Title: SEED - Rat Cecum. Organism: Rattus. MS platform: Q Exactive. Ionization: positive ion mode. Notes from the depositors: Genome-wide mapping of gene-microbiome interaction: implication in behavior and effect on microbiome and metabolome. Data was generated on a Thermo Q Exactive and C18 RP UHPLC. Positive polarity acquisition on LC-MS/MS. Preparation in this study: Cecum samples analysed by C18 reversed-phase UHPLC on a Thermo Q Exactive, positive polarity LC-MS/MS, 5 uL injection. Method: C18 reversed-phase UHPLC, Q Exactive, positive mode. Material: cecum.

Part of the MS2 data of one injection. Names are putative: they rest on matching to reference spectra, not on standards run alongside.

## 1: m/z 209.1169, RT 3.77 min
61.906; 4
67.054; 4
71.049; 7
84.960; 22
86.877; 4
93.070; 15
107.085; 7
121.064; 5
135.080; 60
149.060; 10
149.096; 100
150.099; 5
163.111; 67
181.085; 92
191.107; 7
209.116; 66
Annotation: Composition C12H17O3+; not identified further. Confidence 0.99.
Assigned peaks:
67.054 C5H7+
71.049 C4H7O+
93.070 C7H9+
107.085 C8H11+
121.064 C8H9O+ (loss of C4H8O2)
135.080 C9H11O+ (loss of C3H6O2)
149.060 C9H9O2+ (loss of C3H8O)
149.096 C10H13O+ (loss of C2H4O2)
163.111 C11H15O+ (loss of CH2O2)
181.085 C10H13O3+ (loss of C2H4)
191.107 C12H15O2+ (loss of H2O)
209.116 C12H17O3+ (precursor)

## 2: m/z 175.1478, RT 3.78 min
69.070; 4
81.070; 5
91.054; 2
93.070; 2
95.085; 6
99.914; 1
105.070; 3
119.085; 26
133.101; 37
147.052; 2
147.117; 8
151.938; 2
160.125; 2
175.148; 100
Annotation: Composition C13H19+; not identified further. Confidence 1.00.
Ranked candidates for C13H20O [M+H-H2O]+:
2,5,5-trimethyl-1,3,6,7-tetrahydronaphthalen-2-ol, CC1(O)CC=C2C(=CCCC2(C)C)C1, p=12%
CC1=CC2=CC(O)CC(C)(C)C2CC1 (in silico), p=3%
not listed, p=85%
Assigned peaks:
69.070 C5H9+
81.070 C6H9+ (loss of C7H10)
91.054 C7H7+ (loss of C6H12)
93.070 C7H9+ (loss of C6H10)
95.085 C7H11+ (loss of C6H8)
105.070 C8H9+ (loss of C5H10)
119.085 C9H11+ (loss of C4H8)
133.101 C10H13+ (loss of C3H6)
147.117 C11H15+ (loss of C2H4)
175.148 C13H19+ (precursor)

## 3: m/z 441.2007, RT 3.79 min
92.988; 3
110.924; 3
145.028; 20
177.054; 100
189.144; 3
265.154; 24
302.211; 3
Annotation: C24H28N2O6, seen as [M+H]+; assigned to Diferuloyl putrescine, COc1cc(C=CC(=O)NCCCCNC(=O)C=Cc2ccc(O)c(OC)c2)ccc1O. Confidence 0.93.
Ranked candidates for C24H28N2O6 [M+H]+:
Diferuloyl putrescine, COc1cc(C=CC(=O)NCCCCNC(=O)C=Cc2ccc(O)c(OC)c2)ccc1O, p=93%
not listed, p=7%
Assigned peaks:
145.028 C9H5O2+
177.054 C10H9O3+ feruloyl acylium
265.154 C14H21N2O3+ from *NCCCCNC(=O)C=Cc1ccc(O)c(OC)c1

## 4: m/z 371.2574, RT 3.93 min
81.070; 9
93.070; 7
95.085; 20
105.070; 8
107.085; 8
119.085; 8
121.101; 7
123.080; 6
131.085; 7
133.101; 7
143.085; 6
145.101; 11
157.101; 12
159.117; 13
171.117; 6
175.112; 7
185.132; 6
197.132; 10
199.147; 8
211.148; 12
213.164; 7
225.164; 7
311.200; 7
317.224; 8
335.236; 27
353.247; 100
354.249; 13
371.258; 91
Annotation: Composition C24H35O3+; not identified further. Likely class: Steroids and steroid derivatives. Confidence 1.00.
Assigned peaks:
81.070 C6H9+
93.070 C7H9+
95.085 C7H11+
105.070 C8H9+
107.085 C8H11+
119.085 C9H11+
121.101 C9H13+
123.080 C8H11O+
131.085 C10H11+
133.101 C10H13+
143.085 C11H11+
145.101 C11H13+
157.101 C12H13+
159.117 C12H15+
171.117 C13H15+
175.112 C12H15O+
185.132 C14H17+
197.132 C15H17+
199.147 C15H19+
211.148 C16H19+
213.164 C16H21+
225.164 C17H21+
311.200 C21H27O2+ (loss of C3H8O)
335.236 C24H31O+ (loss of 2 H2O)
353.247 C24H33O2+ (loss of H2O)
371.258 C24H35O3+ (precursor)

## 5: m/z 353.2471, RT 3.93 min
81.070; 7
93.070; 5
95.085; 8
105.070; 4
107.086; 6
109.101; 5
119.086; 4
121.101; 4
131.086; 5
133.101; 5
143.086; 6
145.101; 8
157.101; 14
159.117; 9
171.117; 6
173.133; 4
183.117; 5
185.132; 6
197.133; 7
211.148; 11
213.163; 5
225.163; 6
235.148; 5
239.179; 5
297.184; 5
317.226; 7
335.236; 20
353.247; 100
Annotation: Composition C24H33O2+; not identified further. Confidence 0.99.
Assigned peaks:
81.070 C6H9+
93.070 C7H9+
95.085 C7H11+
105.070 C8H9+
107.086 C8H11+
109.101 C8H13+
119.086 C9H11+
121.101 C9H13+
131.086 C10H11+
133.101 C10H13+
143.086 C11H11+
145.101 C11H13+
157.101 C12H13+
159.117 C12H15+
171.117 C13H15+
173.133 C13H17+
183.117 C14H15+
185.132 C14H17+
197.133 C15H17+
211.148 C16H19+
213.163 C16H21+
225.163 C17H21+
235.148 C18H19+
239.179 C18H23+
297.184 C20H25O2+ (loss of C4H8)
317.226 C24H29+ (loss of 2 H2O)
335.236 C24H31O+ (loss of H2O)
353.247 C24H33O2+ (precursor)

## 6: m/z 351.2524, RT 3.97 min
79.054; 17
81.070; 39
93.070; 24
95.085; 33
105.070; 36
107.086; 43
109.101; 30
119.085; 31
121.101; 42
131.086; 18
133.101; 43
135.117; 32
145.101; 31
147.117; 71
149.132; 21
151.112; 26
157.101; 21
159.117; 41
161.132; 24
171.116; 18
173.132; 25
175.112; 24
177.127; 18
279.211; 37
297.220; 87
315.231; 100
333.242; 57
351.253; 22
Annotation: C21H35O4+; most likely C21H34O4 as [M+H]+. No structure assigned. Confidence 0.95.
Ranked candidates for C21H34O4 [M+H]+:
3alpha,20alpha,21-Trihydroxy-5beta-pregnane-11-one, CC12CC(=O)C3C(CCC4CC(O)CCC43C)C1CCC2C(O)CO, p=30%
Pregnanetriolone, CC(O)C1(O)CCC2C3CCC4CC(O)CCC4(C)C3C(=O)CC21C, p=7%
not listed, p=63%
Assigned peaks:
79.054 C6H7+
81.070 C6H9+
93.070 C7H9+
95.085 C7H11+
105.070 C8H9+
107.086 C8H11+
109.101 C8H13+
119.085 C9H11+
121.101 C9H13+
131.086 C10H11+
133.101 C10H13+
135.117 C10H15+
145.101 C11H13+
147.117 C11H15+
149.132 C11H17+
151.112 C10H15O+
157.101 C12H13+
159.117 C12H15+
161.132 C12H17+
171.116 C13H15+
173.132 C13H17+
175.112 C12H15O+
177.127 C12H17O+
279.211 C21H27+ (loss of H8O4)
297.220 C21H29O+ (loss of 3 H2O)
315.231 C21H31O2+ (loss of 2 H2O)
333.242 C21H33O3+ (loss of H2O)
351.253 C21H35O4+ (precursor)

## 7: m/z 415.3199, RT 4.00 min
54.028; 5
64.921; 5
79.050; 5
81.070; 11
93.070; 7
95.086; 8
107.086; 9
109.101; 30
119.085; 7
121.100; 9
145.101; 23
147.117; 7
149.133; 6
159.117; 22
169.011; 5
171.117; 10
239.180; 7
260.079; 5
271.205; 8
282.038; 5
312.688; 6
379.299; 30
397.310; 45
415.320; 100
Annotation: Composition C27H43O3+; not identified further. Confidence 1.00.
Assigned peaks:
81.070 C6H9+
93.070 C7H9+
95.086 C7H11+
107.086 C8H11+
109.101 C8H13+
119.085 C9H11+
121.100 C9H13+
145.101 C11H13+
147.117 C11H15+
149.133 C11H17+
159.117 C12H15+
171.117 C13H15+
239.180 C18H23+
271.205 C19H27O+
379.299 C27H39O+ (loss of 2 H2O)
397.310 C27H41O2+ (loss of H2O)
415.320 C27H43O3+ (precursor)

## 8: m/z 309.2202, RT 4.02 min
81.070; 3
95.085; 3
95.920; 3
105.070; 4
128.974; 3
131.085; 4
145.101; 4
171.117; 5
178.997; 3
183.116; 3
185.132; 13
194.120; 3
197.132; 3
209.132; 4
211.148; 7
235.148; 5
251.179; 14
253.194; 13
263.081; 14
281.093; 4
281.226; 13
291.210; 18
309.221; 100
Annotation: Composition C22H29O+; not identified further. Confidence 0.97.
Assigned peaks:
81.070 C6H9+
95.085 C7H11+
105.070 C8H9+
131.085 C10H11+
145.101 C11H13+
171.117 C13H15+
183.116 C14H15+
185.132 C14H17+
197.132 C15H17+
209.132 C16H17+
211.148 C16H19+ (loss of C6H10O)
235.148 C18H19+ (loss of C4H10O)
251.179 C19H23+ (loss of C3H6O)
253.194 C19H25+ (loss of C3H4O)
281.226 C21H29+ (loss of CO)
291.210 C22H27+ (loss of H2O)
309.221 C22H29O+ (precursor)

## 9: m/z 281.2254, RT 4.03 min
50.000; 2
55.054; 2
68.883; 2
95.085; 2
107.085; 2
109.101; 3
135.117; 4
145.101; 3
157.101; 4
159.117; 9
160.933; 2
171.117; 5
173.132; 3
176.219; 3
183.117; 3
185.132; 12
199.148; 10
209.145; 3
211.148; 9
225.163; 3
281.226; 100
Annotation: Composition C21H29+; not identified further. Confidence 0.99.
Assigned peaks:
55.054 C4H7+
95.085 C7H11+
107.085 C8H11+
109.101 C8H13+
135.117 C10H15+
145.101 C11H13+
157.101 C12H13+
159.117 C12H15+
171.117 C13H15+
173.132 C13H17+
183.117 C14H15+ (loss of C7H14)
185.132 C14H17+ (loss of C7H12)
199.148 C15H19+ (loss of C6H10)
211.148 C16H19+ (loss of C5H10)
225.163 C17H21+ (loss of C4H8)
281.226 C21H29+ (precursor)

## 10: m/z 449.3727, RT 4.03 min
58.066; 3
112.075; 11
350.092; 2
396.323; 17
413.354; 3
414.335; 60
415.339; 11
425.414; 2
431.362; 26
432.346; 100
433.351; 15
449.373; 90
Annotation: C27H49N2O3+; most likely C27H48N2O3 as [M+H]+. No structure assigned. Confidence 0.98.
Ranked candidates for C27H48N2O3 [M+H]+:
CC(CCC(=O)NCCCN)C1CCC2C3CC(O)C4CC(O)CCC4(C)C3CCC12C (in silico), p=11%
CC(CCC(=O)NCCCN)C1CCC2C3CCC4CC(O)CCC4(C)C3CC(O)C12C (in silico), p=9%
not listed, p=80%
Assigned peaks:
112.075 C6H10NO+
414.335 C27H44NO2+ (loss of H2O + NH3)
431.362 C27H47N2O2+ (loss of H2O)
432.346 C27H46NO3+ (loss of NH3)
449.373 C27H49N2O3+ (precursor)

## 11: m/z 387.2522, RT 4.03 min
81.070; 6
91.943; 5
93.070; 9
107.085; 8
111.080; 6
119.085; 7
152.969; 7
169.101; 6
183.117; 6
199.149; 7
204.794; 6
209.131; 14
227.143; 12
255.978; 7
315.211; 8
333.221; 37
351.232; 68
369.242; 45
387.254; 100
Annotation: Composition C24H35O4+; not identified further. Confidence 1.00.
Assigned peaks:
81.070 C6H9+
93.070 C7H9+
107.085 C8H11+
111.080 C7H11O+
119.085 C9H11+
169.101 C13H13+
183.117 C14H15+
227.143 C16H19O+
315.211 C24H27+ (loss of H8O4)
333.221 C24H29O+ (loss of 3 H2O)
351.232 C24H31O2+ (loss of 2 H2O)
369.242 C24H33O3+ (loss of H2O)
387.254 C24H35O4+ (precursor)

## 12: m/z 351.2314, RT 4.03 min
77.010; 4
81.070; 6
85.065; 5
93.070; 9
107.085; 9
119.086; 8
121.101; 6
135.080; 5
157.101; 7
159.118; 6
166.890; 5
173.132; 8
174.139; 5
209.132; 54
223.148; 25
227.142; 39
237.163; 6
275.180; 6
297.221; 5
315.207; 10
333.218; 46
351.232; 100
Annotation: Composition C24H31O2+; not identified further. Confidence 0.99.
Assigned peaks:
81.070 C6H9+
85.065 C5H9O+
93.070 C7H9+
107.085 C8H11+
119.086 C9H11+
121.101 C9H13+
135.080 C9H11O+
157.101 C12H13+
159.118 C12H15+
173.132 C13H17+
209.132 C16H17+
223.148 C17H19+
227.142 C16H19O+
237.163 C18H21+
297.221 C21H29O+ (loss of C3H2O)
351.232 C24H31O2+ (precursor)

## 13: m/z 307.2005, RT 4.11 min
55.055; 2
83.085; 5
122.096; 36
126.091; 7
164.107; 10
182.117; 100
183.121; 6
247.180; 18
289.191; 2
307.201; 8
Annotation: Best ion formula, uncertain: C17H27N2O3+. Confidence 0.51.
Assigned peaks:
83.085 C6H11+
122.096 C8H12N+
126.091 C7H12NO+
164.107 C10H14NO+
182.117 C10H16NO2+
247.180 C15H23N2O+ (loss of C2H4O2)
307.201 C17H27N2O3+ (precursor)

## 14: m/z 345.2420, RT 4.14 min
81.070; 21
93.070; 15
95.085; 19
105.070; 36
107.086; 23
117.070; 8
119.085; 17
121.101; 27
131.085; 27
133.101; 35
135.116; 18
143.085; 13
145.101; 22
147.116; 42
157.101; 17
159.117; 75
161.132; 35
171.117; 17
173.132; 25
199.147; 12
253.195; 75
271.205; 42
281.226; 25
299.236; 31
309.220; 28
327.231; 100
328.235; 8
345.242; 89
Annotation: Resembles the [M+H-H2O]+ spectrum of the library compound (CC1(C(=O)O)CCCC2(C)C1CCC13CC(CCC21)C1(CO)OC31, m/z 317.2111); the precursor differs by +C2H4. That gives C22H33O3+. The formula is firmer than the structure.
Assigned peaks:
81.070 C6H9+
93.070 C7H9+
95.085 C7H11+
105.070 C8H9+
107.086 C8H11+
117.070 C9H9+
119.085 C9H11+
121.101 C9H13+
131.085 C10H11+
133.101 C10H13+
135.116 C10H15+
143.085 C11H11+
145.101 C11H13+
147.116 C11H15+
157.101 C12H13+
159.117 C12H15+
161.132 C12H17+
171.117 C13H15+
173.132 C13H17+
199.147 C15H19+
253.195 C19H25+ (loss of C3H8O3)
271.205 C19H27O+ (loss of C3H6O2)
281.226 C21H29+ (loss of CH2O2 + H2O)
299.236 C21H31O+ (loss of CH2O2)
327.231 C22H31O2+ (loss of H2O)
345.242 C22H33O3+ (precursor)

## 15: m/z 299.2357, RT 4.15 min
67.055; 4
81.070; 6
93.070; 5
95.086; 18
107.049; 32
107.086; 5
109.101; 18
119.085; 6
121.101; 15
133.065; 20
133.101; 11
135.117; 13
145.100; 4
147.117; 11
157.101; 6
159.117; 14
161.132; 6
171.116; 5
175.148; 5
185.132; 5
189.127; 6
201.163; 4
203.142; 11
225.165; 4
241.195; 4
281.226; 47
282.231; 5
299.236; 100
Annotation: Composition C21H31O+; not identified further. Likely class: Steroids and steroid derivatives. Confidence 1.00.
Assigned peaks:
67.055 C5H7+
81.070 C6H9+
93.070 C7H9+
95.086 C7H11+
107.049 C7H7O+
107.086 C8H11+
109.101 C8H13+
119.085 C9H11+
121.101 C9H13+
133.065 C9H9O+
133.101 C10H13+
135.117 C10H15+
145.100 C11H13+
147.117 C11H15+
157.101 C12H13+
159.117 C12H15+
161.132 C12H17+
171.116 C13H15+
175.148 C13H19+
185.132 C14H17+
189.127 C13H17O+
201.163 C15H21+ (loss of C6H10O)
203.142 C14H19O+ (loss of C7H12)
241.195 C18H25+ (loss of C3H6O)
281.226 C21H29+ (loss of H2O)
299.236 C21H31O+ (precursor)

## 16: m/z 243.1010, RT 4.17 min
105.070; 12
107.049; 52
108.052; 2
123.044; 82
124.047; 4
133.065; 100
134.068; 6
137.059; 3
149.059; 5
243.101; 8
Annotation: [M+H]+, C15H14O3, Oc1ccc(C2COc3cc(O)ccc3C2)cc1, Equol [level 2] No standard was run, so an isomer is possible.
Assigned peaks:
105.070 C8H9+
107.049 C7H7O+ hydroxybenzyl
123.044 C7H7O2+
133.065 C9H9O+
137.059 C8H9O2+
149.059 C9H9O2+ from *C1COc2cc(O)ccc2C1
243.101 C15H15O3+ (precursor)

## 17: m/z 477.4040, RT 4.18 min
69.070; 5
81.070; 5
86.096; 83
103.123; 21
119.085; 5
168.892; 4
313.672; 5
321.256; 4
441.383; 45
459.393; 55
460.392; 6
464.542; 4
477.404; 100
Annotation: C29H53N2O3+; most likely C29H52N2O3 as [M+H]+. No structure assigned. Confidence 0.92.
Ranked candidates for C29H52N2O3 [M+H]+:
CC(CCC(=O)NCCCCCN)C1CCC2C3CC(O)C4CC(O)CCC4(C)C3CCC12C (in silico), p=10%
CC(CCC(=O)NCCCN(C)C)C1CCC2C3CCC4CC(O)CCC4(C)C3CC(O)C12C, p=5%
not listed, p=85%
Assigned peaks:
69.070 C5H9+
81.070 C6H9+
86.096 C5H12N+
103.123 C5H15N2+
119.085 C9H11+
441.383 C29H49N2O+ (loss of 2 H2O)
459.393 C29H51N2O2+ (loss of H2O)
477.404 C29H53N2O3+ (precursor)

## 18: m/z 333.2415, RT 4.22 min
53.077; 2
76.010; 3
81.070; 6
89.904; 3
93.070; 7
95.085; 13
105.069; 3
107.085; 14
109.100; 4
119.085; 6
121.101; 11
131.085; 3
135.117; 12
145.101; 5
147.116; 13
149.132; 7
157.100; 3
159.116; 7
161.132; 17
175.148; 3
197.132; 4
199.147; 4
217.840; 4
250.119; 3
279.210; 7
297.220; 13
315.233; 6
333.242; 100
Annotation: C21H33O3+; most likely C21H32O3 as [M+H]+. No structure assigned. Confidence 0.90.
Ranked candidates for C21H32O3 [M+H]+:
CC12CCC3C(CCC4CC(O)CCC43C)C1CC=C2C(=O)CO (in silico), p=10%
Alfaxalone, CC(=O)C1CCC2C3CCC4CC(O)CCC4(C)C3C(=O)CC12C, p=7%
CC(=O)C1=CC(O)C2C3CCC4CC(O)CCC4(C)C3CCC12C, p=6%
CC(=O)C1CC2C3CCC4CC(O)CCC4(C)C3CCC2(C)C1=O, p=4%
CC(=O)C12OC1CC1C3CCC4CC(O)CCC4(C)C3CCC12C, p=3%
not listed, p=70%
Assigned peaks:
81.070 C6H9+
93.070 C7H9+
95.085 C7H11+
105.069 C8H9+
107.085 C8H11+
109.100 C8H13+
119.085 C9H11+
121.101 C9H13+
131.085 C10H11+
135.117 C10H15+
145.101 C11H13+
147.116 C11H15+
149.132 C11H17+
159.116 C12H15+
161.132 C12H17+
175.148 C13H19+
199.147 C15H19+
279.210 C21H27+ (loss of 3 H2O)
297.220 C21H29O+ (loss of 2 H2O)
333.242 C21H33O3+ (precursor)

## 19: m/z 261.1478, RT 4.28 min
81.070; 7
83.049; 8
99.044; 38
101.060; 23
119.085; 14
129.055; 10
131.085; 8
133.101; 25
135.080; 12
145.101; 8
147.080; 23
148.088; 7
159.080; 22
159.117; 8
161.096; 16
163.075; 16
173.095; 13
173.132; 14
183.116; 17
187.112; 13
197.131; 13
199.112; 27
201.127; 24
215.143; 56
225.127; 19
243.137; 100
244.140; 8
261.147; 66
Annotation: C16H21O3+; most likely C16H20O3 as [M+H]+. No structure assigned. Confidence 0.81.
Ranked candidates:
CC(O)C=CC1C=CC(=O)C1=CCCCCCC(=O)O as [M+H-H2O]+, p=7%
CC=CCC1C=CC(=O)C1=CCC1CCCC(=O)O1 as [M+H]+, p=5%
not listed, p=88%
Assigned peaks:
81.070 C6H9+
83.049 C5H7O+
99.044 C5H7O2+
101.060 C5H9O2+
119.085 C9H11+
129.055 C6H9O3+
131.085 C10H11+
133.101 C10H13+
135.080 C9H11O+
145.101 C11H13+
147.080 C10H11O+
159.080 C11H11O+
159.117 C12H15+
161.096 C11H13O+
163.075 C10H11O2+ (loss of C6H10O)
173.095 C12H13O+ (loss of C4H8O2)
173.132 C13H17+ (loss of C3H4O3)
183.116 C14H15+ (loss of C2H6O3)
187.112 C13H15O+ (loss of C3H6O2)
199.112 C14H15O+ (loss of C2H6O2)
201.127 C14H17O+ (loss of C2H4O2)
215.143 C15H19O+ (loss of CH2O2)
225.127 C16H17O+ (loss of 2 H2O)
243.137 C16H19O2+ (loss of H2O)
261.147 C16H21O3+ (precursor)

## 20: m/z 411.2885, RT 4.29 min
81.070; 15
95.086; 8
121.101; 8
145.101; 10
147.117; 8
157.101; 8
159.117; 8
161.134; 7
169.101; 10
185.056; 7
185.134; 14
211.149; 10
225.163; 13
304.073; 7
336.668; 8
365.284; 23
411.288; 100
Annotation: Composition C27H39O3+; not identified further. Confidence 0.91.
Ranked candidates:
C=C1C(=CC=C2CCCC3(C)C2CCC3C(C)C=CC(=O)C2CC2)CC(O)CC1O as [M+H]+, p=29%
C=C1C(=CC=C2CCCC3(C)C2CCC3C(C)C=C2CCCC2=O)CC(O)CC1O as [M+H]+, p=5%
C=C1C(=CC=C2CCCC3(C)C(C(C)C=C=CC(C)(C)O)=CCC23)CC(O)CC1O as [M+H]+, p=5%
25,26-epoxy-1alpha,24-dihydroxy-22,23-didehydrovitamin D3, C=C1C(=CC=C2CCCC3(C)C2CCC3C(C)C=CC(O)C2(C)CO2)CC(O)CC1O as [M+H-H2O]+, p=4%
not listed, p=57%
Assigned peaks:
81.070 C6H9+
95.086 C7H11+
121.101 C9H13+
145.101 C11H13+
147.117 C11H15+
157.101 C12H13+
159.117 C12H15+
169.101 C13H13+
225.163 C17H21+
365.284 C26H37O+ (loss of CH2O2)
411.288 C27H39O3+ (precursor)

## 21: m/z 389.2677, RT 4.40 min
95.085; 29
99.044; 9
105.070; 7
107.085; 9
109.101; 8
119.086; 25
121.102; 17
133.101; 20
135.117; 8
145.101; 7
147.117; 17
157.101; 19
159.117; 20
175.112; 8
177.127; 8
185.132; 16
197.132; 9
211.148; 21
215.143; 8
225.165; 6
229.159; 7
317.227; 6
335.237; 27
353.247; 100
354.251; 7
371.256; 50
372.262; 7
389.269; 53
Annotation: Composition C24H37O4+; not identified further. Confidence 1.00.
Assigned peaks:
95.085 C7H11+
99.044 C5H7O2+
105.070 C8H9+
107.085 C8H11+
109.101 C8H13+
119.086 C9H11+
121.102 C9H13+
133.101 C10H13+
135.117 C10H15+
145.101 C11H13+
147.117 C11H15+
157.101 C12H13+
159.117 C12H15+
175.112 C12H15O+
177.127 C12H17O+
185.132 C14H17+
197.132 C15H17+
211.148 C16H19+
215.143 C15H19O+
229.159 C16H21O+
335.237 C24H31O+ (loss of 3 H2O)
353.247 C24H33O2+ (loss of 2 H2O)
371.256 C24H35O3+ (loss of H2O)
389.269 C24H37O4+ (precursor)

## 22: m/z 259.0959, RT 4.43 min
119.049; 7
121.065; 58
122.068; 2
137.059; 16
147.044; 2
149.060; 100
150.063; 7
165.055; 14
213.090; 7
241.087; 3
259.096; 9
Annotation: C15H14O4, seen as [M+H]+; assigned to O-Desmethylangolensin, CC(C(=O)c1ccc(O)cc1O)c1ccc(O)cc1. Confidence 0.97.
Ranked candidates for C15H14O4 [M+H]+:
O-Desmethylangolensin, CC(C(=O)c1ccc(O)cc1O)c1ccc(O)cc1, p=97%
not listed, p=3%
Assigned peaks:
119.049 C8H7O+
121.065 C8H9O+ from *C(C)c1ccc(O)cc1
137.059 C8H9O2+
149.060 C9H9O2+ from *C(=O)C(C)c1ccc(O)cc1
165.055 C9H9O3+ from *C(C)C(=O)c1ccc(O)cc1O
213.090 C14H13O2+ (loss of CH2O2)
259.096 C15H15O4+ (precursor)
